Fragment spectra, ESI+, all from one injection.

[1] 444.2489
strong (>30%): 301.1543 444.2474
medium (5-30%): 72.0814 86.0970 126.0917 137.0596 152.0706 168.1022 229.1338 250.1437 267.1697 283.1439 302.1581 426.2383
Best ion formula, uncertain: C24H34N3O5+. Retention 204 s.
Peaks: m/z 444.2474 C24H34N3O5+ (precursor); m/z 426.2383 C24H32N3O4+ (H2O lost); m/z 301.1543 C17H21N2O3+; m/z 283.1439 C17H19N2O2+; m/z 267.1697 C14H23N2O3+; m/z 250.1437 C14H20NO3+; m/z 229.1338 C14H17N2O+; m/z 168.1022 C9H14NO2+; m/z 152.0706 C8H10NO2+; m/z 137.0596 C8H9O2+; m/z 126.0917 C7H12NO+; m/z 86.0970 C5H12N+; m/z 72.0814 C4H10N+

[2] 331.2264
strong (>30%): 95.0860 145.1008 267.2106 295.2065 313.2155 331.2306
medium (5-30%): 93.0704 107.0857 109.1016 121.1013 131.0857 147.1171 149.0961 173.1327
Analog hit: 12,15-dihydroxy-7-methyl-8-oxabicyclo[11.3.0]hexadeca-2,10-dien-9-one | CC1CCCC=CC2CC(O)CC2C(O)C=CC(=O)O1 | [M+H-H2O]+ | delta +68.0626 | +C5H8. Ion formula C21H31O3+. The formula is firmer than the structure. Retention 206 s.
Peaks: m/z 331.2306 C21H31O3+ (precursor); m/z 313.2155 C21H29O2+ (H2O lost); m/z 295.2065 C21H27O+ (2 H2O lost); m/z 267.2106 C20H27+ (CH2O2 + H2O lost); m/z 173.1327 C13H17+; m/z 147.1171 C11H15+; m/z 145.1008 C11H13+; m/z 131.0857 C10H11+; m/z 121.1013 C9H13+; m/z 109.1016 C8H13+; m/z 107.0857 C8H11+; m/z 95.0860 C7H11+; m/z 93.0704 C7H9+

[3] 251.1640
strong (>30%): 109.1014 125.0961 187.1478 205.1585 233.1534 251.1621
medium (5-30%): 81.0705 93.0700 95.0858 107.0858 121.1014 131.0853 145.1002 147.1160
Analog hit: Damsin | C=C1C(=O)OC2C1CCC(C)C1CCC(=O)C12C | [M+H]+ | delta +2.0157 | +H2. That gives C15H22O3 ([M+H]+). Treat the relationship as a lead only. Retention 209 s.
Peaks: m/z 251.1621 C15H23O3+ (precursor); m/z 233.1534 C15H21O2+ (H2O lost); m/z 205.1585 C14H21O+ (CH2O2 lost); m/z 187.1478 C14H19+ (CH2O2 + H2O lost); m/z 147.1160 C11H15+; m/z 131.0853 C10H11+; m/z 125.0961 C8H13O+; m/z 121.1014 C9H13+; m/z 109.1014 C8H13+; m/z 107.0858 C8H11+; m/z 95.0858 C7H11+; m/z 93.0700 C7H9+; m/z 81.0705 C6H9+

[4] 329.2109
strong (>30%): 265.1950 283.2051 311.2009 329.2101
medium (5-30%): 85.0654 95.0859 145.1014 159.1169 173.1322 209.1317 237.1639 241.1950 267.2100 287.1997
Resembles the [M+H-H2O]+ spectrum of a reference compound (CC1(C(=O)O)CCCC2(C)C1CCC13CC(CCC21)C1(CO)OC31, m/z 317.2111); the precursor differs by +C. That gives C21H29O3+. Treat the relationship as a lead only. Retention 224 s.
Peaks: m/z 329.2101 C21H29O3+ (precursor); m/z 311.2009 C21H27O2+ (H2O lost); m/z 287.1997 C19H27O2+ (C2H2O lost); m/z 283.2051 C20H27O+ (CH2O2 lost); m/z 265.1950 C20H25+ (CH2O2 + H2O lost); m/z 241.1950 C18H25+ (C3H4O3 lost); m/z 237.1639 C18H21+ (C3H8O3 lost); m/z 173.1322 C13H17+; m/z 159.1169 C12H15+; m/z 145.1014 C11H13+; m/z 95.0859 C7H11+

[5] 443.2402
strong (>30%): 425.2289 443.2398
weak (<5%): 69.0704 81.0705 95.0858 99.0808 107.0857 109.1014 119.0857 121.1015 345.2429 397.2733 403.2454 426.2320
Likely formula C24H36O6 ([M+Na]+, ion C24H36NaO6+). Retention 237 s.
Peaks: m/z 443.2398 C24H36NaO6+ (precursor); m/z 425.2289 C24H34NaO5+ (H2O lost); m/z 345.2429 C22H33O3+ (C2H3NaO3 lost); m/z 121.1015 C9H13+; m/z 119.0857 C9H11+; m/z 109.1014 C8H13+; m/z 107.0857 C8H11+; m/z 99.0808 C6H11O+; m/z 95.0858 C7H11+; m/z 81.0705 C6H9+; m/z 69.0704 C5H9+

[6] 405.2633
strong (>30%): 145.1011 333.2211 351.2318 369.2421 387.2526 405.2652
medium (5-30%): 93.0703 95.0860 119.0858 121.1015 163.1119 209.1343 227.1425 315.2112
Level 3: related to the [M+H]+ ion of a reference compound, CC(CCC(=O)O)C1CCC2C3C(=O)C(O)C4CC(O)CCC4(C)C3CCC12C, with -H2 (-2.0157 Da). Ion C24H37O5+, neutral C24H36O5. Treat the relationship as a lead only. Retention 243 s.
Peaks: m/z 405.2652 C24H37O5+ (precursor); m/z 387.2526 C24H35O4+ (H2O lost); m/z 369.2421 C24H33O3+ (2 H2O lost); m/z 351.2318 C24H31O2+ (3 H2O lost); m/z 333.2211 C24H29O+ (H8O4 lost); m/z 315.2112 C24H27+ (H10O5 lost); m/z 227.1425 C16H19O+; m/z 163.1119 C11H15O+; m/z 145.1011 C11H13+; m/z 121.1015 C9H13+; m/z 119.0858 C9H11+; m/z 95.0860 C7H11+; m/z 93.0703 C7H9+

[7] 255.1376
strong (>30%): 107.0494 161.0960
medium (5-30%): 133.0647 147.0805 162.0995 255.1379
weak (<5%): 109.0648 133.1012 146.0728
Composition C17H19O2+; not identified further. Retention 248 s.
Peaks: m/z 255.1379 C17H19O2+ (precursor); m/z 161.0960 C11H13O+ (C6H6O lost); m/z 147.0805 C10H11O+; m/z 133.0647 C9H9O+; m/z 107.0494 C7H7O+

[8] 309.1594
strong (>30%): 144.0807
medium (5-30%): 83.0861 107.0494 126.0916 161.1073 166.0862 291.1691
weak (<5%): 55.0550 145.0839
Best ion formula, uncertain: C19H21N2O2+. Retention 253 s.
Peaks: m/z 166.0862 C9H12NO2+; m/z 161.1073 C10H13N2+; m/z 144.0807 C10H10N+; m/z 126.0916 C7H12NO+; m/z 107.0494 C7H7O+; m/z 83.0861 C6H11+

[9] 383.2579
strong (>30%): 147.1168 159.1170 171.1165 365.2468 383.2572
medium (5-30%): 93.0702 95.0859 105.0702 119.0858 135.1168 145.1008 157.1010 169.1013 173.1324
Composition C25H35O3+; not identified further. Retention 255 s.
Peaks: m/z 383.2572 C25H35O3+ (precursor); m/z 365.2468 C25H33O2+ (H2O lost); m/z 173.1324 C13H17+; m/z 171.1165 C13H15+; m/z 169.1013 C13H13+; m/z 159.1170 C12H15+; m/z 157.1010 C12H13+; m/z 147.1168 C11H15+; m/z 145.1008 C11H13+; m/z 135.1168 C10H15+; m/z 119.0858 C9H11+; m/z 105.0702 C8H9+; m/z 95.0859 C7H11+; m/z 93.0702 C7H9+

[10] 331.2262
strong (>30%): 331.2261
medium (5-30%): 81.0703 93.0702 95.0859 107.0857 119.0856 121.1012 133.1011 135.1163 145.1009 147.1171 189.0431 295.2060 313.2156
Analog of 9-acetyl-17-hydroxy-10,14-dimethyl-20-oxahexacyclo[11.9.0.0<2,10>.0<4,9>.0<14, 19>.0<19,21>]docosane (CC(=O)C12CCCCC1CC1C3CC4OC45CC(O)CCC5(C)C3CCC12C); mass difference -56.0626, -C4H8. Ion C21H31O3+, neutral C21H30O3. Treat the relationship as a lead only. Retention 266 s.
Peaks: m/z 331.2261 C21H31O3+ (precursor); m/z 313.2156 C21H29O2+ (H2O lost); m/z 295.2060 C21H27O+ (2 H2O lost); m/z 147.1171 C11H15+; m/z 145.1009 C11H13+; m/z 135.1163 C10H15+; m/z 133.1011 C10H13+; m/z 121.1012 C9H13+; m/z 119.0856 C9H11+; m/z 107.0857 C8H11+; m/z 95.0859 C7H11+; m/z 93.0702 C7H9+; m/z 81.0703 C6H9+

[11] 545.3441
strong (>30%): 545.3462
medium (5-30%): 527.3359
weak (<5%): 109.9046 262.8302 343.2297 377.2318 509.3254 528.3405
Composition C30H50NaO7+; not identified further. Retention 271 s.
Peaks: m/z 545.3462 C30H50NaO7+ (precursor); m/z 527.3359 C30H48NaO6+ (H2O lost)

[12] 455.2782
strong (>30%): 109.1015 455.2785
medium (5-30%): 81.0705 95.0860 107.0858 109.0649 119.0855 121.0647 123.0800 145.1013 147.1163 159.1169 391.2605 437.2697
Composition C28H39O5+; not identified further. Retention 273 s.
Peaks: m/z 455.2785 C28H39O5+ (precursor); m/z 437.2697 C28H37O4+ (H2O lost); m/z 159.1169 C12H15+; m/z 147.1163 C11H15+; m/z 145.1013 C11H13+; m/z 123.0800 C8H11O+; m/z 121.0647 C8H9O+; m/z 119.0855 C9H11+; m/z 109.1015 C8H13+; m/z 109.0649 C7H9O+; m/z 107.0858 C8H11+; m/z 95.0860 C7H11+; m/z 81.0705 C6H9+

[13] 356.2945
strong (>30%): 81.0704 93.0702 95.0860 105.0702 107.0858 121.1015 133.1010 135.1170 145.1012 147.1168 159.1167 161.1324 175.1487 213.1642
Likely formula C24H41NO3 ([M+H-2H2O]+, ion C24H38NO+). Class: Steroids and steroid derivatives. Retention 279 s.
Chance of each structure: CC(CCC(N)=O)C1CCC2C3CC(O)C4CC(O)CCC4(C)C3CCC12C as [M+H-2H2O]+ (in silico) 8%; CC(CCC(N)=O)C1CCC2C3C(O)CC4CC(O)CCC4(C)C3CCC12C as [M+H-2H2O]+ 4%; CC(CCC(N)=O)C1CCC2C3CC=C4CC(O)CCC4(C)C3CCC12C as [M+H-H2O]+ 3%; not listed 85%
Peaks: m/z 213.1642 C16H21+; m/z 175.1487 C13H19+; m/z 161.1324 C12H17+; m/z 159.1167 C12H15+; m/z 147.1168 C11H15+; m/z 145.1012 C11H13+; m/z 135.1170 C10H15+; m/z 133.1010 C10H13+; m/z 121.1015 C9H13+; m/z 107.0858 C8H11+; m/z 105.0702 C8H9+; m/z 95.0860 C7H11+; m/z 93.0702 C7H9+; m/z 81.0704 C6H9+

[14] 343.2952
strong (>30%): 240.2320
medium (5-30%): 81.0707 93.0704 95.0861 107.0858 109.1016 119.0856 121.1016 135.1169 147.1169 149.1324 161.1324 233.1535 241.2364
Composition C19H39N2O3+; not identified further. Class: Carboxylic acids and derivatives. Retention 296 s.
Peaks: m/z 240.2320 C15H30NO+; m/z 161.1324 C12H17+; m/z 149.1324 C11H17+; m/z 147.1169 C11H15+; m/z 135.1169 C10H15+; m/z 121.1016 C9H13+; m/z 119.0856 C9H11+; m/z 109.1016 C8H13+; m/z 107.0858 C8H11+; m/z 95.0861 C7H11+; m/z 93.0704 C7H9+; m/z 81.0707 C6H9+

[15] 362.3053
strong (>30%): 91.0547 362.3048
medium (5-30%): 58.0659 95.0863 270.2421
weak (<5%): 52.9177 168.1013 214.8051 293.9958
Composition C23H40NO2+; not identified further. Class: Benzene and substituted derivatives. Retention 301 s.
Peaks: m/z 362.3048 C23H40NO2+ (precursor); m/z 270.2421 C16H32NO2+ (C7H8 lost); m/z 168.1013 C9H14NO2+; m/z 95.0863 C7H11+; m/z 91.0547 C7H7+; m/z 58.0659 C3H8N+

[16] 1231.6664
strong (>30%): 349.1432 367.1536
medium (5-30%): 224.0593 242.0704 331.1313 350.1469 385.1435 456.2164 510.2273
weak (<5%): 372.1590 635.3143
No confident match or formula. Retention 310 s.

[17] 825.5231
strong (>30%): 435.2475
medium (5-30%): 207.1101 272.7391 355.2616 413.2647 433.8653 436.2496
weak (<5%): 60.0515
Unassigned. Retention 316 s.

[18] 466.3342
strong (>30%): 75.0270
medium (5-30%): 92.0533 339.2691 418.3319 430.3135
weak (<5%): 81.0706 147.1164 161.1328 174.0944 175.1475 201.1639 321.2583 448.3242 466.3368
Likely formula C27H47NO3S ([M+H]+, ion C27H48NO3S+). Class: Steroids and steroid derivatives. Retention 318 s.
Chance of each structure for C27H47NO3S [M+H]+: CSCCNC(=O)CCC(C)C1CCC2C3CCC4CC(O)CCC4(C)C3CC(O)C12C 16%; CSCCNC(=O)CCC(C)C1CCC2C3C(O)CC4CC(O)CCC4(C)C3CCC12C 11%; CSCCNC(=O)CCC(C)C1CCC2C3CC(O)C4CC(O)CCC4(C)C3CCC12C (in silico) 3%; not listed 70%
Peaks: m/z 466.3368 C27H48NO3S+ (precursor); m/z 448.3242 C27H46NO2S+ (H2O lost); m/z 430.3135 C27H44NOS+ (2 H2O lost); m/z 418.3319 C26H44NO3+ (CH4S lost); m/z 339.2691 C24H35O+; m/z 321.2583 C24H33+; m/z 92.0533 C3H10NS+; m/z 75.0270 C3H7S+

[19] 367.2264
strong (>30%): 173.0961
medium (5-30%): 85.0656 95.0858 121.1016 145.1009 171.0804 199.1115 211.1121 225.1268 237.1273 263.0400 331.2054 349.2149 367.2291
Composition C24H31O3+; not identified further. Class: Steroids and steroid derivatives. Retention 354 s.
Peaks: m/z 367.2291 C24H31O3+ (precursor); m/z 349.2149 C24H29O2+ (H2O lost); m/z 331.2054 C24H27O+ (2 H2O lost); m/z 237.1273 C17H17O+; m/z 225.1268 C16H17O+; m/z 211.1121 C15H15O+; m/z 199.1115 C14H15O+; m/z 173.0961 C12H13O+; m/z 171.0804 C12H11O+; m/z 145.1009 C11H13+; m/z 121.1016 C9H13+; m/z 95.0858 C7H11+; m/z 85.0656 C5H9O+

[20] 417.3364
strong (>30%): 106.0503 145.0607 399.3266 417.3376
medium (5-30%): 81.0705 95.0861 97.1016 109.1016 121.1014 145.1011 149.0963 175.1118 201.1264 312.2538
Composition C27H45O3+; not identified further. Retention 362 s.
Chance of each structure for C27H44O3 [M+H]+: 3beta,26-dihydroxycholest-5-en-7-one, CC(CO)CCCC(C)C1CCC2C3C(=O)C=C4CC(O)CCC4(C)C3CCC12C 11%; 7-keto-25-hydroxycholesterol, CC(CCCC(C)(C)O)C1CCC2C3C(=O)C=C4CC(O)CCC4(C)C3CCC12C 5%; CC(CCC(C)(C)O)C1CCC2C3C(=O)C=C4CC(C)(O)CCC4(C)C3CCC12C 3%; not listed 81%
Peaks: m/z 417.3376 C27H45O3+ (precursor); m/z 399.3266 C27H43O2+ (H2O lost); m/z 175.1118 C12H15O+; m/z 149.0963 C10H13O+; m/z 145.1011 C11H13+; m/z 121.1014 C9H13+; m/z 109.1016 C8H13+; m/z 97.1016 C7H13+; m/z 95.0861 C7H11+; m/z 81.0705 C6H9+

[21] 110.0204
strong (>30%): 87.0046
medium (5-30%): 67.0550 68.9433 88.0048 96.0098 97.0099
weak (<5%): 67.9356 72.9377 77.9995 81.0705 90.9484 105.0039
Not annotated. Retention 365 s.

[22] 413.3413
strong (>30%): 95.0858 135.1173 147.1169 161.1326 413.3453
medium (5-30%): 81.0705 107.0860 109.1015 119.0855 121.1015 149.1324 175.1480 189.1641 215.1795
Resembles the [M+H]+ spectrum of Uvaol (CC1CCC2(CO)CCC3(C)C(=CCC4C5(C)CCC(O)C(C)(C)C5CCC43C)C2C1C, m/z 443.3884); the precursor differs by -C2H6. So [M+H]+ of C28H44O2. The link is tentative. Retention 372 s.
Peaks: m/z 413.3453 C28H45O2+ (precursor); m/z 215.1795 C16H23+; m/z 189.1641 C14H21+; m/z 175.1480 C13H19+; m/z 161.1326 C12H17+; m/z 149.1324 C11H17+; m/z 147.1169 C11H15+; m/z 135.1173 C10H15+; m/z 121.1015 C9H13+; m/z 119.0855 C9H11+; m/z 109.1015 C8H13+; m/z 107.0860 C8H11+; m/z 95.0858 C7H11+; m/z 81.0705 C6H9+

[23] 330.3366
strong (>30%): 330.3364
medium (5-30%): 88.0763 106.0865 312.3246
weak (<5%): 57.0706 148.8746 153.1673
Composition C20H44NO2+; not identified further. Retention 378 s.
Peaks: m/z 330.3364 C20H44NO2+ (precursor); m/z 57.0706 C4H9+

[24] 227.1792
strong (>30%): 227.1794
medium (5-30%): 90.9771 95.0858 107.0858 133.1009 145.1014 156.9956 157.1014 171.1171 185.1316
Composition C17H23+; not identified further. Retention 404 s.
Chance of each structure for C17H24O [M+H-H2O]+: 1,1,4a,6-tetramethyl-3,4,9,9a-tetrahydro-2H-fluoren-9-ol, Cc1ccc2c(c1)C1(C)CCCC(C)(C)C1C2O 26%; 1,4a,7-trimethyl-2,3,4,9,10,10a-hexahydrophenanthren-1-ol, Cc1ccc2c(c1)CCC1C(C)(O)CCCC21C 8%; 1,4a,6-trimethyl-2,3,4,9,10,10a-hexahydrophenanthren-1-ol, Cc1ccc2c(c1)C1(C)CCCC(C)(O)C1CC2 4%; 1,1,4a,9-tetramethyl-2,3,4,9a-tetrahydrofluoren-9-ol, CC1(C)CCCC2(C)c3ccccc3C(C)(O)C12 3%; not listed 59%
Peaks: m/z 227.1794 C17H23+ (precursor); m/z 171.1171 C13H15+ (C4H8 lost); m/z 157.1014 C12H13+ (C5H10 lost); m/z 145.1014 C11H13+ (C6H10 lost); m/z 133.1009 C10H13+ (C7H10 lost); m/z 107.0858 C8H11+; m/z 95.0858 C7H11+

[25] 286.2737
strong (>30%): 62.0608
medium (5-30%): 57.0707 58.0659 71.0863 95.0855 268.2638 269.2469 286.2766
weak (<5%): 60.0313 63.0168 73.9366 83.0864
Pentadecanoyl Ethanolamide, C17H35NO2, [M+H]+, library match (level 2). SMILES CCCCCCCCCCCCCCC(=O)NCCO Lipid shorthand: NAE 15:0. Chain isomers are possible. (Organic nitrogen compounds > Organonitrogen compounds). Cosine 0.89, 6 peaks. Retention 405 s.
Peaks: m/z 286.2766 C17H36NO2+ (precursor); m/z 269.2469 C17H33O2+ (NH3 lost); m/z 268.2638 C17H34NO+ (H2O lost); m/z 95.0855 C7H11+; m/z 83.0864 C6H11+; m/z 71.0863 C5H11+; m/z 62.0608 C2H8NO+; m/z 57.0707 C4H9+

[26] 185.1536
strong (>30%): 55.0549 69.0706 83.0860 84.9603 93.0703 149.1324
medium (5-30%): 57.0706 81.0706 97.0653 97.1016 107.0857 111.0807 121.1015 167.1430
Level 3: C11H20O2 | [M+H]+ | delta-Undecalactone or isomer | CCCCCCC1CCCC(=O)O1 The isomer gamma-Undecalactone (CCCCCCCC1CCC(=O)O1) fits about as well. Belongs to Lactones. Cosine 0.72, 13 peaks. Retention 415 s.
Peaks: m/z 167.1430 C11H19O+ (H2O lost); m/z 149.1324 C11H17+ (2 H2O lost); m/z 121.1015 C9H13+ (C2H8O2 lost); m/z 111.0807 C7H11O+ (C4H10O lost); m/z 107.0857 C8H11+ (C3H10O2 lost); m/z 97.0653 C6H9O+ (C5H12O lost); m/z 93.0703 C7H9+ (C4H12O2 lost); m/z 83.0860 C6H11+; m/z 81.0706 C6H9+

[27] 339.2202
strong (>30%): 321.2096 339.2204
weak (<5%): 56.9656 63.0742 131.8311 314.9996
Unknown. Retention 417 s.

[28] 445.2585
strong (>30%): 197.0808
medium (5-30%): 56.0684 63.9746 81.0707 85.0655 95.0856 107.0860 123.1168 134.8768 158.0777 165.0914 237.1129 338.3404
Composition C26H37O6+; not identified further. Retention 418 s.
Peaks: m/z 237.1129 C13H17O4+; m/z 197.0808 C10H13O4+; m/z 165.0914 C10H13O2+; m/z 123.1168 C9H15+; m/z 107.0860 C8H11+; m/z 95.0856 C7H11+; m/z 85.0655 C5H9O+; m/z 81.0707 C6H9+

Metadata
Source: Rattus norvegicus
Mass spectrometer: Q Exactive
Run details: strain: Sprague Dawley; sleep: sleep deprivation; material: feces; extract: methanol-water methanol-water (1:1); latitude and longitude as deposited: 42.06 N, 87.67 W; time: time point 3; treatment: prebiotic diet (GOS and polydextrose); method: C18 reverse phase, positive mode, Q Exactive
Dataset: ONR Primary - Stool and Plasma
Tags: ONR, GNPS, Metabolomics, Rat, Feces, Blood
